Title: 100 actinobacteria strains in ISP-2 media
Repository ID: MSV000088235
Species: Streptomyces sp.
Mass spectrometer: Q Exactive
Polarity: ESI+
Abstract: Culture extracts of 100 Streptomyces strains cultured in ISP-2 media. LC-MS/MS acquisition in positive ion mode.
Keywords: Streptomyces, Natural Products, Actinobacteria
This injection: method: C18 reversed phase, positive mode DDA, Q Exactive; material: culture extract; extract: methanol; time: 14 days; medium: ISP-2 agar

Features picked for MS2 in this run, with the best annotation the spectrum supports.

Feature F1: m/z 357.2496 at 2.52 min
{"data": [[116.0707, 39, "C5H10NO2+"], [155.0815, 20, "C7H11N2O2+"], [183.1493, 13, "C10H19N2O+"], [199.1442, 49, "C10H19N2O2+"], [209.1284, 11, "C11H17N2O2+"], [211.1442, 23, "C11H19N2O2+"], [227.1391, 100, "C11H19N2O3+"], [228.1708, 72, "C11H22N3O2+"], [266.1497, 10], [268.1657, 11, "C13H22N3O3+"], [322.2127, 30, "C17H28N3O3+"], [339.2391, 23, "C17H31N4O3+"], [340.2234, 40, "C17H30N3O4+"], [357.2496, 22, "C17H33N4O4+ precursor"]]}
Annotation: The ion is C17H33N4O4+. Confidence 0.99.

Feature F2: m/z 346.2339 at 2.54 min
{"data": [[132.1020, 12, "C6H14NO2+"], [142.1227, 32, "C8H16NO+"], [169.1339, 7, "C9H17N2O+"], [187.1442, 100, "C9H19N2O2+"], [188.1474, 6], [197.1284, 9, "C10H17N2O2+"], [199.1806, 9, "C11H23N2O+"], [200.1839, 12], [215.1392, 76, "C10H19N2O3+"], [233.1497, 80, "C10H21N2O4+"], [234.1533, 6], [243.1343, 7, "C11H19N2O4+"], [245.0786, 6], [328.2231, 7, "C16H30N3O4+"]]}
Annotation: Likely formula C16H31N3O5 ([M+H]+, ion C16H32N3O5+). Confidence 0.98.

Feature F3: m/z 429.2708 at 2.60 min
{"data": [[116.0707, 85, "C5H10NO2+"], [159.0918, 5, "C10H11N2+"], [173.1286, 15, "C8H17N2O2+"], [183.1129, 100, "C9H15N2O2+"], [197.1283, 13, "C10H17N2O2+"], [201.1234, 31, "C9H17N2O3+"], [215.1392, 15, "C10H19N2O3+"], [219.1491, 6, "C13H19N2O+"], [229.1549, 84, "C11H21N2O3+"], [230.1582, 5], [251.1754, 18, "C14H23N2O2+"], [268.2022, 7, "C14H26N3O2+"], [296.1971, 83, "C15H26N3O3+"], [297.1999, 6]]}
Annotation: Likely formula C20H36N4O6 ([M+H]+, ion C20H37N4O6+). Confidence 0.98.

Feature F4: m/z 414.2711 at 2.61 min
{"data": [[137.0459, 14, "C5H5N4O+"], [159.1130, 7, "C7H15N2O2+"], [183.1493, 48, "C10H19N2O+"], [187.1078, 4, "C8H15N2O3+"], [191.0703, 4, "C11H11O3+"], [211.1442, 57, "C11H19N2O2+"], [212.1031, 19, "C9H14N3O3+"], [228.1709, 100, "C11H22N3O2+"], [229.1745, 6], [261.0759, 15], [266.1500, 12, "C13H20N3O3+"], [284.1606, 16, "C13H22N3O4+"], [297.1922, 9, "C14H25N4O3+"]]}
Annotation: Likely formula C19H35N5O5 ([M+H]+, ion C19H36N5O5+). Confidence 0.98.

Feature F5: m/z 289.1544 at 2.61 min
{"data": [[143.0731, 8], [156.0809, 5, "C11H10N+"], [158.0602, 5, "C10H8NO+"], [169.0860, 4, "C9H13O3+"], [217.0973, 64, "C12H13N2O2+"], [218.1010, 5], [230.1177, 17, "C14H16NO2+"], [254.1175, 4, "C16H16NO2+"], [272.1282, 100, "C16H18NO3+"], [273.1318, 12]]}
Annotation: Likely formula C16H20N2O3 ([M+H]+, ion C16H21N2O3+). Likely class: Indoles and derivatives. Confidence 0.93.

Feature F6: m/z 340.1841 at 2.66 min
{"data": [[130.0863, 5], [152.0795, 14, "C5H11N3NaO+"], [198.0850, 4, "C6H13N3NaO3+"], [297.1790, 5, "C13H26N2NaO4+"], [323.1579, 56, "C14H24N2NaO5+"], [324.1611, 4], [340.1845, 100, "C14H27N3NaO5+ precursor"]]}
Annotation: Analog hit: 3-hydroxylauroyl citrulline | CCCCCCCCCC(O)CC(=O)NC(CCCNC(N)=O)C(=O)O | [M+Na]+ | delta -56.0626 | -C4H8. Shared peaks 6, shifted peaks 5. So [M+Na]+ of C14H27N3O5. Reads as C4H8 fewer (shorter chain). Treat the relationship as a lead only.

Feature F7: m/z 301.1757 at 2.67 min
{"data": [[113.0710, 24, "C5H9N2O+"], [114.0550, 18, "C5H8NO2+"], [115.0867, 19, "C5H11N2O+"], [125.0961, 22, "C8H13O+"], [143.1180, 5, "C7H15N2O+"], [159.0765, 100, "C6H11N2O3+"], [160.0798, 4], [283.1072, 6], [283.1653, 15, "C14H23N2O4+"]]}
Annotation: The ion is C14H25N2O5+. Likely class: Carboxylic acids and derivatives. Confidence 0.99.

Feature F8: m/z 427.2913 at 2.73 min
{"data": [[116.0707, 40, "C5H10NO2+"], [171.1493, 33, "C9H19N2O+"], [185.1649, 16, "C10H21N2O+"], [199.1442, 100, "C10H19N2O2+"], [200.1477, 6], [213.1599, 64, "C11H21N2O2+"], [215.1391, 23, "C10H19N2O3+"], [229.1549, 48, "C11H21N2O3+"], [266.1068, 7], [267.2072, 7, "C15H27N2O2+"], [312.2284, 10, "C16H30N3O3+"]]}
Annotation: Likely formula C21H38N4O5 ([M+H]+, ion C21H39N4O5+). Confidence 0.96.
Possible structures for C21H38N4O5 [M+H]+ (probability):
  CC(C)CC(NC(=O)C(NC(=O)C(N)C(C)C)C(C)C)C(=O)N1CCCC1C(=O)O (in silico), p=0.09
  CCC(C)C(NC(=O)C(NC(=O)C(N)C(C)C)C(C)C)C(=O)N1CCCC1C(=O)O (in silico), p=0.05
  not listed, p=0.86

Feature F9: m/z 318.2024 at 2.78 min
{"data": [[113.0710, 13, "C5H9N2O+"], [114.0550, 15, "C5H8NO2+"], [115.0867, 24, "C5H11N2O+"], [125.0962, 14, "C8H13O+"], [159.0766, 100, "C6H11N2O3+"], [188.0706, 8], [205.0973, 10], [239.1754, 8, "C13H23N2O2+"], [255.1703, 4, "C13H23N2O3+"], [257.1861, 5, "C13H25N2O3+"], [283.1654, 77, "C14H23N2O4+"], [284.1691, 6], [301.1760, 49, "C14H25N2O5+"], [302.1793, 5]]}
Annotation: Level 3: related to the [M+H]+ ion of 3-hydroxydecenoyl citrulline, CCCCCCCC(O)CC(=O)NC(CCCNC(N)=O)C(=O)O, with -C2H4 (-28.0313 Da). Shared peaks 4, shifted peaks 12. Ion C14H28N3O5+, neutral C14H27N3O5. Suggests C2H4 fewer (chain two carbons shorter). The formula is firmer than the structure.

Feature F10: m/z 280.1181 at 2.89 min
{"data": [[115.0391, 13, "C5H7O3+"], [120.0809, 64, "C8H10N+"], [166.0864, 42, "C9H12NO2+"], [216.1021, 100, "C13H14NO2+"], [217.1056, 5], [234.1126, 5, "C13H16NO3+"], [244.0970, 23, "C14H14NO3+"], [262.1076, 9, "C14H16NO4+"]]}
Annotation: Likely formula C14H17NO5 ([M+H]+, ion C14H18NO5+). Confidence 1.00.
Possible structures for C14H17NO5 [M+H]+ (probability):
  5-[[(1S)-1-carboxy-2-phenylethyl]amino]-5-oxopentanoic acid, O=C(O)CCCC(=O)NC(Cc1ccccc1)C(=O)O, p=0.14
  CC(CC(=O)NC(Cc1ccccc1)C(=O)O)C(=O)O (in silico), p=0.04
  CC(CC(=O)O)C(=O)NC(Cc1ccccc1)C(=O)O (in silico), p=0.04
  not listed, p=0.78

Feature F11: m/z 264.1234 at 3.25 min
{"data": [[117.0699, 100, "C9H9+"], [118.0732, 4], [120.0656, 12, "C4H10NO3+"], [163.0754, 15, "C10H11O2+"], [246.1125, 5, "C14H16NO3+"], [264.1231, 95, "C14H18NO4+ precursor"]]}
Annotation: The ion is C14H18NO4+. Confidence 1.00.

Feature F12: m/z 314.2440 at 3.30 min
{"data": [[159.0765, 6, "C6H11N2O3+"], [240.1959, 18, "C14H26NO2+"], [247.1806, 3, "C15H23N2O+"], [279.2069, 3, "C16H27N2O2+"], [296.2334, 63, "C16H30N3O2+"], [297.2368, 6], [314.2439, 100, "C16H32N3O3+ precursor"]]}
Annotation: Best ion formula, uncertain: C16H32N3O3+. Confidence 0.64.

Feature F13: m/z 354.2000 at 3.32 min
{"data": [[152.0795, 13, "C5H11N3NaO+"], [198.0849, 5, "C6H13N3NaO3+"], [311.1942, 5, "C14H28N2NaO4+"], [337.1736, 58, "C15H26N2NaO5+"], [338.1769, 5], [354.2001, 100, "C15H29N3NaO5+ precursor"]]}
Annotation: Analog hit: 3-hydroxylauroyl citrulline | CCCCCCCCCC(O)CC(=O)NC(CCCNC(N)=O)C(=O)O | [M+Na]+ | delta -42.0470 | -C3H6. 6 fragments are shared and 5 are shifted. Likely C15H29N3O5, observed as [M+Na]+. Most simply C3H6 fewer (shorter chain), position undetermined.

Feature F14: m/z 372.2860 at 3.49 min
{"data": [[280.2391, 2, "C16H30N3O+"], [292.2748, 13, "C18H34N3+"], [293.2784, 1], [298.2372, 2, "C17H32NO3+"], [298.2494, 2, "C16H32N3O2+"], [305.2224, 1, "C18H29N2O2+"], [310.2854, 14, "C18H36N3O+"], [311.2887, 2], [337.2485, 3, "C19H33N2O3+"], [354.2753, 30, "C19H36N3O3+"], [355.2787, 4], [372.2859, 100, "C19H38N3O4+ precursor"]]}
Annotation: Likely formula C19H37N3O4 ([M+H]+, ion C19H38N3O4+). Confidence 0.86.

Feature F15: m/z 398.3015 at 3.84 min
{"data": [[231.1857, 1], [249.1963, 1, "C15H25N2O+"], [280.2384, 4, "C16H30N3O+"], [298.2491, 5, "C16H32N3O2+"], [306.2432, 1, "C19H32NO2+"], [324.2533, 3, "C19H34NO3+"], [331.2382, 1, "C20H31N2O2+"], [363.2642, 2, "C21H35N2O3+"], [380.2910, 15, "C21H38N3O3+"], [381.2946, 2], [398.3016, 100, "C21H40N3O4+ precursor"]]}
Annotation: Likely formula C21H39N3O4 ([M+H]+, ion C21H40N3O4+). Confidence 0.91.

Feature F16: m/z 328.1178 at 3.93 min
{"data": [[110.0600, 3, "C6H8NO+"], [230.0449, 55, "C12H8NO4+"], [231.0482, 3], [240.0654, 5, "C14H10NO3+"], [241.0734, 4], [258.0765, 2, "C14H12NO4+"], [282.1126, 7, "C17H16NO3+"], [284.2331, 4], [300.1233, 18, "C17H18NO4+"], [310.1074, 19, "C18H16NO4+"], [310.2009, 2], [311.1109, 2], [328.1180, 100, "C18H18NO5+ precursor"]]}
Annotation: The ion is C18H18NO5+. Confidence 0.92.

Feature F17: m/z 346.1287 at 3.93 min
{"data": [[230.0449, 32, "C12H8NO4+"], [300.1231, 16, "C17H18NO4+"], [310.1076, 13, "C18H16NO4+"], [328.1181, 100, "C18H18NO5+"], [329.1215, 11]]}
Annotation: Likely formula C18H19NO6 ([M+H]+, ion C18H20NO6+). Confidence 0.98.
Possible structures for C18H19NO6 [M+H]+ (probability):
  Cc1cc2c(c(C(=O)C(C)CC(C)C(=O)O)c1O)C(=O)C=C(N)C2=O (in silico), p=0.12
  not listed, p=0.88

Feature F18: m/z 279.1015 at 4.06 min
{"data": [[215.0857, 4, "C17H11+"], [233.0963, 4, "C17H13O+"], [243.0806, 13, "C18H11O+"], [261.0912, 100, "C18H13O2+"], [262.0946, 8], [279.1020, 24, "C18H15O3+ precursor"]]}
Annotation: The ion is C18H15O3+. Confidence 1.00.

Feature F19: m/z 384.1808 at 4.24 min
{"data": [[121.1013, 17, "C9H13+"], [125.0962, 13, "C8H13O+"], [216.0656, 4, "C12H10NO3+"], [225.0548, 10, "C14H9O3+"], [230.0450, 100, "C12H8NO4+"], [231.0485, 6], [242.0813, 9, "C14H12NO3+"], [258.0762, 61, "C14H12NO4+"], [259.0797, 5], [308.1283, 8, "C19H18NO3+"], [330.1488, 7, "C22H20NO2+"], [348.1596, 25, "C22H22NO3+"], [349.1634, 4], [366.1703, 7, "C22H24NO4+"]]}
Annotation: The ion is C22H26NO5+. Confidence 1.00.

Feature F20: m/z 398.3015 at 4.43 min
{"data": [[123.0417, 1], [282.2541, 21, "C16H32N3O+"], [283.2578, 2], [324.2529, 2, "C19H34NO3+"], [331.2383, 1, "C20H31N2O2+"], [342.2645, 2, "C19H36NO4+"], [381.2758, 1, "C21H37N2O4+"], [398.3016, 100, "C21H40N3O4+ precursor"]]}
Annotation: Best ion formula, uncertain: C21H40N3O4+. Confidence 0.65.

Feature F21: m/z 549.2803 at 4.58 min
{"data": [[121.1012, 10, "C9H13+"], [135.1167, 9, "C10H15+"], [163.1118, 26, "C11H15O+"], [181.1223, 7, "C11H17O2+"], [216.0657, 6, "C12H10NO3+"], [298.1074, 29, "C17H16NO4+"], [316.1180, 48, "C17H18NO5+"], [342.0975, 14], [352.1907, 19, "C22H26NO3+"], [460.2121, 19, "C28H30NO5+"], [478.2226, 100, "C28H32NO6+"], [479.2260, 15], [496.2330, 41, "C28H34NO7+"], [497.2370, 7]]}
Annotation: Likely formula C28H37NO9 ([M+NH4]+, ion C28H41N2O9+). Confidence 0.97.

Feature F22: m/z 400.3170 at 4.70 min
{"data": [[123.0417, 1], [181.1225, 1, "C11H17O2+"], [282.2543, 2, "C16H32N3O+"], [315.2432, 1, "C20H31N2O+"], [320.3058, 1, "C20H38N3+"], [326.2694, 1, "C19H36NO3+"], [333.2536, 1, "C20H33N2O2+"], [338.3166, 11, "C20H40N3O+"], [339.3196, 1], [340.2959, 1, "C19H38N3O2+"], [344.2798, 2, "C19H38NO4+"], [382.3065, 2, "C21H40N3O3+"], [383.2896, 1, "C21H39N2O4+"], [400.3173, 100, "C21H42N3O4+ precursor"]]}
Annotation: Best ion formula, uncertain: C21H42N3O4+. Confidence 0.51.

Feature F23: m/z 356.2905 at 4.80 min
{"data": [[282.2543, 7, "C16H32N3O+"], [294.2904, 42, "C18H36N3+"], [295.2939, 4], [300.2530, 3, "C17H34NO3+"], [338.2802, 3, "C19H36N3O2+"], [356.2909, 100, "C19H38N3O3+ precursor"]]}
Annotation: Likely formula C19H37N3O3 ([M+H]+, ion C19H38N3O3+). Confidence 0.89.

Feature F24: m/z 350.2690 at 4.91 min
{"data": [[105.0700, 6, "C8H9+"], [107.0856, 4, "C8H11+"], [109.1013, 8, "C8H13+"], [119.0856, 9, "C9H11+"], [130.0863, 100, "C6H12NO2+"], [133.1012, 8, "C10H13+"], [147.1169, 14, "C11H15+"], [161.1326, 46, "C12H17+"], [175.1482, 7, "C13H19+"], [203.1796, 58, "C15H23+"], [204.1829, 5], [332.2585, 14, "C21H34NO2+"], [350.2691, 15, "C21H36NO3+ precursor"]]}
Annotation: The ion is C21H36NO3+. Confidence 0.99.

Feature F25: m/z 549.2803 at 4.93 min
{"data": [[121.1012, 9, "C9H13+"], [135.1169, 9, "C10H15+"], [163.1118, 18, "C11H15O+"], [181.1224, 7, "C11H17O2+"], [216.0657, 5, "C12H10NO3+"], [298.1075, 30, "C17H16NO4+"], [316.1181, 36, "C17H18NO5+"], [342.0974, 11], [352.1909, 12, "C22H26NO3+"], [460.2121, 14, "C28H30NO5+"], [478.2228, 100, "C28H32NO6+"], [479.2261, 16], [496.2332, 39, "C28H34NO7+"], [497.2367, 5]]}
Annotation: Likely formula C28H37NO9 ([M+NH4]+, ion C28H41N2O9+). Confidence 0.97.

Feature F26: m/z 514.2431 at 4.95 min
{"data": [[107.0856, 20, "C8H11+"], [121.1012, 62, "C9H13+"], [135.1169, 38, "C10H15+"], [163.1118, 72, "C11H15O+"], [190.0865, 25, "C11H12NO2+"], [216.0658, 42, "C12H10NO3+"], [298.1075, 89, "C17H16NO4+"], [316.1182, 100, "C17H18NO5+"], [324.0869, 26, "C18H14NO5+"], [342.0973, 27, "C18H16NO6+"], [352.1910, 80, "C22H26NO3+"], [460.2123, 25, "C28H30NO5+"], [478.2228, 86, "C28H32NO6+"], [496.2325, 19, "C28H34NO7+"]]}
Annotation: Likely formula C28H35NO8 ([M+H]+, ion C28H36NO8+). Confidence 0.96.
Possible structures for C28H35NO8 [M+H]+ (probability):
  CCC1C=CC(O)C(C)OC(=O)C(C)=CCC(=O)Nc2cc(O)cc3c2OC2(CC1)CC(=O)C(C)C3O2, p=0.10
  CCC1C=CC(C(C)O)OC(=O)C(C)=CCC(=O)Nc2cc(O)cc3c2OC2(CC1)CC(=O)C(C)C3O2, p=0.04
  not listed, p=0.86

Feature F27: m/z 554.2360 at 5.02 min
{"data": [[214.0475, 6, "C10H9NNaO3+"], [232.0581, 3, "C10H11NNaO4+"], [275.1619, 14, "C15H24NaO3+"], [293.1604, 3, "C13H25O7+"], [302.0636, 8, "C13H13NNaO6+"], [340.0794, 14, "C16H15NNaO6+"], [358.0897, 7, "C16H17NNaO7+"], [392.1837, 3, "C22H27NNaO4+"], [518.2150, 8], [536.2257, 49, "C28H35NNaO8+"], [537.2290, 8], [554.2365, 100, "C28H37NNaO9+ precursor"]]}
Annotation: Likely formula C28H37NO9 ([M+Na]+, ion C28H37NNaO9+). Confidence 0.98.

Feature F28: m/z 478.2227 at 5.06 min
{"data": [[107.0855, 17, "C8H11+"], [113.0597, 17, "C6H9O2+"], [121.1013, 40, "C9H13+"], [123.0805, 21, "C8H11O+"], [135.1167, 27, "C10H15+"], [163.1119, 47, "C11H15O+"], [190.0866, 25, "C11H12NO2+"], [216.0656, 33, "C12H10NO3+"], [298.1077, 100, "C17H16NO4+"], [316.1182, 88, "C17H18NO5+"], [324.0867, 21, "C18H14NO5+"], [352.1910, 69, "C22H26NO3+"], [460.2125, 25, "C28H30NO5+"], [478.2228, 67, "C28H32NO6+ precursor"]]}
Annotation: The ion is C28H32NO6+. Confidence 0.97.

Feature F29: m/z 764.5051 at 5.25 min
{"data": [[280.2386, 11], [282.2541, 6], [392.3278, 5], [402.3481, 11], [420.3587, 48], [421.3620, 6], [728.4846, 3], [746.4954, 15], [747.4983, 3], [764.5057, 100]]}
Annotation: Not annotated.

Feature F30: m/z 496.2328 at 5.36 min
{"data": [[121.1012, 24, "C9H13+"], [123.0805, 20, "C8H11O+"], [135.1169, 19, "C10H15+"], [163.1119, 38, "C11H15O+"], [190.0864, 31, "C11H12NO2+"], [216.0657, 24, "C12H10NO3+"], [298.1075, 100, "C17H16NO4+"], [316.1182, 91, "C17H18NO5+"], [324.0867, 14, "C18H14NO5+"], [352.1910, 65, "C22H26NO3+"], [370.2014, 24, "C22H28NO4+"], [460.2120, 14, "C28H30NO5+"], [478.2229, 23, "C28H32NO6+"], [496.2334, 15, "C28H34NO7+ precursor"]]}
Annotation: The ion is C28H34NO7+. Confidence 0.98.

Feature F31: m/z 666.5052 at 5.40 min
{"data": [[282.2541, 36, "C16H32N3O+"], [283.2576, 2], [404.3638, 25, "C25H46N3O+"], [405.3672, 3], [630.4853, 2, "C37H64N3O5+"], [648.4951, 23, "C37H66N3O6+"], [649.4987, 4], [666.5057, 100, "C37H68N3O7+ precursor"]]}
Annotation: Precursor ion composition C37H68N3O7+; no structure assigned.

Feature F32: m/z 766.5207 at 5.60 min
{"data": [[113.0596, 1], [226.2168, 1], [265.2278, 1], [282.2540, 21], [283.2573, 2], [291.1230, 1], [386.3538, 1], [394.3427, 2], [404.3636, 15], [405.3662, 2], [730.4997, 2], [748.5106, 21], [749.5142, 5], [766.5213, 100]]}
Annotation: No confident match or formula.

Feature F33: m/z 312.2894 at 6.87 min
{"data": [[107.0856, 2, "C8H11+"], [109.1013, 4, "C8H13+"], [121.1013, 3, "C9H13+"], [123.0805, 2, "C8H11O+"], [123.1167, 2, "C9H15+"], [135.1167, 2, "C10H15+"], [149.1325, 2, "C11H17+"], [181.0836, 3], [252.2686, 2, "C17H34N+"], [264.2687, 3, "C18H34N+"], [276.2686, 6, "C19H34N+"], [282.2792, 17, "C18H36NO+"], [294.2791, 20, "C19H36NO+"], [312.2897, 100, "C19H38NO2+ precursor"]]}
Annotation: The ion is C19H38NO2+. Confidence 0.98.
